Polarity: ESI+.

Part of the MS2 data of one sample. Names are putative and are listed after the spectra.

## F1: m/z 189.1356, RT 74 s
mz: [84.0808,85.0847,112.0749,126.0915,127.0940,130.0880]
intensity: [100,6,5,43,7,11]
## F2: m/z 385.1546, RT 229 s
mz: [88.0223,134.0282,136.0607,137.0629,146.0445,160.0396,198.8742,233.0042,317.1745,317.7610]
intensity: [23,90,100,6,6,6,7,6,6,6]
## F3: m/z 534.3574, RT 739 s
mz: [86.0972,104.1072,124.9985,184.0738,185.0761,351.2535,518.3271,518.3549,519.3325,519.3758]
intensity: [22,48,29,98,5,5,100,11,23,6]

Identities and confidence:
F1 (189.1356): Ion formula C7H17N4O2+; adduct and structure open. Likely class: Carboxylic acids and derivatives.
Peaks: 130.0880 = C6H12NO2+ (CH5N3 lost); 112.0749 = C6H10NO+ (CH7N3O lost); 84.0808 = C5H10N+
F2 (385.1546): Ion C20H22FN4OS+; neutral C20H21FN4OS, RDBE 12; structure open.
Peaks: 146.0445 = C6H9FNS+; 136.0607 = C5H11FNS+; 88.0223 = C3H6NS+
F3 (534.3574): LPC 19:2, C27H52NO7P, [M+H]+; lysophosphatidylcholine by its class-specific fragments. The chain is known only by its carbons and double bonds.
Peaks: 518.3271 = C26H49NO7P+ (CH4 lost); 351.2535 = C21H35O4+; 124.9985 = C2H6O4P+; 104.1072 = C5H14NO+; 86.0972 = C5H12N+
